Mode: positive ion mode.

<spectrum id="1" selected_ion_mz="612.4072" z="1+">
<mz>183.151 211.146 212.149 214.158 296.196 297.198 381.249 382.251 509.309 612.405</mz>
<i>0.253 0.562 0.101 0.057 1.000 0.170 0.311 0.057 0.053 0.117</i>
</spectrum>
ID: Composition C29H54N7O7+; not identified further. Confidence 0.90. RT = 405 s.
Annotated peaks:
183.151 = C10H19N2O+
211.146 = C11H19N2O2+
509.309 = C24H41N6O6+
612.405 = C29H54N7O7+ (precursor)

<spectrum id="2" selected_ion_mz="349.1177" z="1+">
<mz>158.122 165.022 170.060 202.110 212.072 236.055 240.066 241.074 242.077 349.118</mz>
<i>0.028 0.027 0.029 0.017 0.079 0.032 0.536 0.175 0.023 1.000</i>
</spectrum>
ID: Likely formula C20H16N2O4 ([M+H]+, ion C20H17N2O4+). Confidence 0.92. RT = 192 s.
Annotated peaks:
170.060 = C11H8NO+
212.072 = C13H10NO2+
240.066 = C14H10NO3+
241.074 = C14H11NO3+•
349.118 = C20H17N2O4+ (precursor)

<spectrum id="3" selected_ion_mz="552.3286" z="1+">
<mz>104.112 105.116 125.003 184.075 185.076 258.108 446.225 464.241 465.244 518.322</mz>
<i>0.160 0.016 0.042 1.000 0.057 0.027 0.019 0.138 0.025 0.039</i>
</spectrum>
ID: Likely formula C26H50NO9P ([M+H]+, ion C26H51NO9P+). Class: Glycerophospholipids. Confidence 0.98. RT = 301 s.
Annotated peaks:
184.075 = C5H15NO4P+
464.241 = C21H39NO8P+ (loss of C5H12O)

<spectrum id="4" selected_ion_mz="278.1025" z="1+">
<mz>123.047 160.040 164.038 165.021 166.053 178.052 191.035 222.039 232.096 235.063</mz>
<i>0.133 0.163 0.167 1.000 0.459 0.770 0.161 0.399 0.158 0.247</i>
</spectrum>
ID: Composition C14H16NO5+; not identified further. Confidence 0.99. RT = 219 s.
Annotated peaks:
160.040 = C9H6NO2+
178.052 = C9H8NO3+
191.035 = C10H7O4+ (loss of C4H9NO)
235.063 = C12H11O5+ (loss of C2H5N)

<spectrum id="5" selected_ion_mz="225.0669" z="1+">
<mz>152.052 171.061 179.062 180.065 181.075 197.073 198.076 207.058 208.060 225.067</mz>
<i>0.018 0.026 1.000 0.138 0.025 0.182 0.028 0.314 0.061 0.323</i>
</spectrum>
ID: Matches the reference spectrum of phenazine-1-carboxylic acid. Formula C13H8N2O2, ion [M+H]+, structure O=C(O)c1cccc2nc3ccccc3nc12. Belongs to Diazanaphthalenes. RT = 249 s.
Annotated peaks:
179.062 = C12H7N2+ (loss of CH2O2)
197.073 = C12H9N2O+ (loss of CO)
207.058 = C13H7N2O+ (loss of H2O)
225.067 = C13H9N2O2+ (precursor)

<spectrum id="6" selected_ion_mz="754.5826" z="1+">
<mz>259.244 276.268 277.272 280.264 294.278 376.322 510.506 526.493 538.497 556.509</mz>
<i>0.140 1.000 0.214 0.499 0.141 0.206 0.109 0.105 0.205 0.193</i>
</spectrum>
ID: Likely formula C43H79NO9 ([M+H]+, ion C43H80NO9+). Confidence 0.98. RT = 544 s.
Annotated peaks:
259.244 = C19H31+
276.268 = C19H34N+
280.264 = C18H34NO+
376.322 = C24H42NO2+
510.506 = C36H64N+

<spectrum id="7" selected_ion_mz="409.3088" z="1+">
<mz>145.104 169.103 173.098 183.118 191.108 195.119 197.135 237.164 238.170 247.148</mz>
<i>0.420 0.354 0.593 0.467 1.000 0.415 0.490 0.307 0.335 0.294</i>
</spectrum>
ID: Composition C28H41O2+; not identified further. Confidence 0.93. RT = 479 s.
Annotated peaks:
169.103 = C13H13+
173.098 = C12H13O+
183.118 = C14H15+
191.108 = C12H15O2+
195.119 = C15H15+
197.135 = C15H17+
237.164 = C18H21+

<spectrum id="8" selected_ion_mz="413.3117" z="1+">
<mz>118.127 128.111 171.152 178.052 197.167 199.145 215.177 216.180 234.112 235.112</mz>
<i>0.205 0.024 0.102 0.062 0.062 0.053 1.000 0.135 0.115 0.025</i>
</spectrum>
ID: Likely formula C21H40N4O4 ([M+H]+, ion C21H41N4O4+). Confidence 0.99. RT = 201 s.
Annotated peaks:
178.052 = C9H8NO3+
197.167 = C11H21N2O+
199.145 = C10H19N2O2+
215.177 = C11H23N2O2+

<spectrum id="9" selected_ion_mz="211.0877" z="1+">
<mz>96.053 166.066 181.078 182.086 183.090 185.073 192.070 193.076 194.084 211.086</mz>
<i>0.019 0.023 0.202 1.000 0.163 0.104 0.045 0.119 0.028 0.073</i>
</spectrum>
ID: Likely formula C13H10N2O ([M+H]+, ion C13H11N2O+). Confidence 0.98. RT = 232 s.
Ranked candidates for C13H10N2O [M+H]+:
OC=Cc1nccc2c1[nH]c1ccccc12 (in silico) (7%)
2-(9H-pyrido[3,4-b]indol-4-yl)acetaldehyde, O=CCc1cncc2[nH]c3ccccc3c12 (3%)
none of these (90%)
Annotated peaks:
181.078 = C12H9N2+ (loss of CH2O)
182.086 = C12H10N2+•
185.073 = C11H9N2O+ (loss of C2H2)
193.076 = C13H9N2+ (loss of H2O)
211.086 = C13H11N2O+ (precursor)

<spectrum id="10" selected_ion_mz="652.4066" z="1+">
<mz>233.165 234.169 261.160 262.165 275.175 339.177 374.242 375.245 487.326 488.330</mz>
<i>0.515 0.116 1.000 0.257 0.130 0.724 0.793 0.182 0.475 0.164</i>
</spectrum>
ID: Likely formula C36H53N5O6 ([M+H]+, ion C36H54N5O6+). Confidence 0.96. RT = 261 s.
Annotated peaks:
261.160 = C15H21N2O2+
339.177 = C25H23O+
374.242 = C16H32N5O5+
487.326 = C33H43O3+

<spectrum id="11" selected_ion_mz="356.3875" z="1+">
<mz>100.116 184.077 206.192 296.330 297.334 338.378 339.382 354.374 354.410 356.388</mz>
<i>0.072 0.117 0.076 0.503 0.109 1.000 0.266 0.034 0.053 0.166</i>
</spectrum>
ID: Likely formula C23H49NO ([M+H]+, ion C23H50NO+). Confidence 0.93. RT = 428 s.
Annotated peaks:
338.378 = C23H48N+ (loss of H2O)
356.388 = C23H50NO+ (precursor)

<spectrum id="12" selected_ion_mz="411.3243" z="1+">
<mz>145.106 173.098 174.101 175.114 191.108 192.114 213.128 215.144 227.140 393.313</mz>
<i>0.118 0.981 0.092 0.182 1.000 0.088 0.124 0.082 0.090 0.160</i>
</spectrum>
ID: Likely formula C28H42O2 ([M+H]+, ion C28H43O2+). Class: Steroids and steroid derivatives. Confidence 0.93. RT = 470 s.
Ranked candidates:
C=C(CCC(C)C1CCC2C3=C(CCC21C)C1(C)CCC(O)CC1=CC3=O)C(C)C as [M+H]+ (in silico) (18%)
Ergosterol peroxide, CC(C)C(C)C=CC(C)C1CCC2C1(C)CCC1C23C=CC2(CC(O)CCC12C)OO3 as [M+H-H2O]+ (13%)
none of these (69%)
Annotated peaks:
173.098 = C12H13O+
175.114 = C12H15O+
191.108 = C12H15O2+
213.128 = C15H17O+
215.144 = C15H19O+

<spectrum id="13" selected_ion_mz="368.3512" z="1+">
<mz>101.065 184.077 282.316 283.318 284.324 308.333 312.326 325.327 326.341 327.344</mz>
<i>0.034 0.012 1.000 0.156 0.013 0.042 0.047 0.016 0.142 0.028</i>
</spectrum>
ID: Composition C23H46NO2+; not identified further. Confidence 0.99. RT = 544 s.
Annotated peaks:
282.316 = C19H40N+ (loss of C4H6O2)
308.333 = C21H42N+ (loss of C2H4O2)
312.326 = C20H42NO+ (loss of C3H4O)
326.341 = C21H44NO+ (loss of C2H2O)

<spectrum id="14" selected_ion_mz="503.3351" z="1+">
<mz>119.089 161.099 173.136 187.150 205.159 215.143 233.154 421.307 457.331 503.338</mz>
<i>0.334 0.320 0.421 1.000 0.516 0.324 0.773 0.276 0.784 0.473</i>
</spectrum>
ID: Likely formula C30H46O6 ([M+H]+, ion C30H47O6+). Class: Prenol lipids. Confidence 0.93. RT = 289 s.
Annotated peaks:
187.150 = C14H19+
205.159 = C14H21O+
215.143 = C15H19O+
233.154 = C15H21O2+
457.331 = C29H45O4+ (loss of CH2O2)
503.338 = C30H47O6+ (precursor)

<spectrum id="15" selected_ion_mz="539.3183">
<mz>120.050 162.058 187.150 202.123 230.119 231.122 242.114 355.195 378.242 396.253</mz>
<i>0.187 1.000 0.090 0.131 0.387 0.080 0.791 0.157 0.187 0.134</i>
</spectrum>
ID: Unassigned. RT = 346 s

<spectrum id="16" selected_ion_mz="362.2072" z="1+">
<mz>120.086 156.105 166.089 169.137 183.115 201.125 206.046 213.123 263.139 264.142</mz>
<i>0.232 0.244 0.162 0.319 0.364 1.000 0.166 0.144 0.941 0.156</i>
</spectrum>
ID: Likely formula C19H27N3O4 ([M+H]+, ion C19H28N3O4+). Confidence 0.95. RT = 173 s.
Ranked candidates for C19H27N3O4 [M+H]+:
Val-Pro-Phe, CC(C)C(N)C(=O)N1CCCC1C(=O)NC(Cc1ccccc1)C(=O)O (44%)
none of these (56%)
Annotated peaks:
183.115 = C9H15N2O2+
201.125 = C9H17N2O3+
206.046 = C10H8NO4+
263.139 = C14H19N2O3+ (loss of C5H9NO)

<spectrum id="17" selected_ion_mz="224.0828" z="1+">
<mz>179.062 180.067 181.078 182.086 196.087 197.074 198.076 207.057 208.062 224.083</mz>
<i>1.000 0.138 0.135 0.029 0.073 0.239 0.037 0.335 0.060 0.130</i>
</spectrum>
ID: phenazine-1-carboxamide, NC(=O)c1cccc2nc3ccccc3nc12; C13H9N3O, [M+H]+. No standard was run. Confidence 0.93. RT = 227 s.
Ranked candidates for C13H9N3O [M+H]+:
phenazine-1-carboxamide, NC(=O)c1cccc2nc3ccccc3nc12 (93%)
none of these (7%)
Annotated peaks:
179.062 = C12H7N2+ (loss of CH3NO)
181.078 = C12H9N2+ (loss of HNCO)
196.087 = C12H10N3+ (loss of CO)
197.074 = C12H9N2O+ (loss of HCN)
207.057 = C13H7N2O+ (loss of NH3)
224.083 = C13H10N3O+ (precursor)

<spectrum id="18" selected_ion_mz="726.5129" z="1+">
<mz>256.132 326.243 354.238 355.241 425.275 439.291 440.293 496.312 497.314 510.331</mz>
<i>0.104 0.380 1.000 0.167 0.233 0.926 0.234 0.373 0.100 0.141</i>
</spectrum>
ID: Likely formula C36H67N7O8 ([M+H]+, ion C36H68N7O8+). Class: Polypeptides. Confidence 0.94. RT = 338 s

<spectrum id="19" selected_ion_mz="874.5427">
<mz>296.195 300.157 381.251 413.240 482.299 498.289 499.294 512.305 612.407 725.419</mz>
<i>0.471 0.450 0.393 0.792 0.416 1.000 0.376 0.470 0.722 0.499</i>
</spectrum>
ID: Unassigned. RT = 434 s

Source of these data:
Organism or sample type: Trachymyrmex septentrionalis fungus garden with Trichoderma
MS platform: impact
Run details: extract: dichloromethane-methanol 2:1; treatment: Trichoderma sp. JKS1921; material: fungus garden
Study: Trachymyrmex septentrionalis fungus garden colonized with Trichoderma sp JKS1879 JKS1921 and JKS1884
Tags: Fungus garden, Trichoderma
Accession: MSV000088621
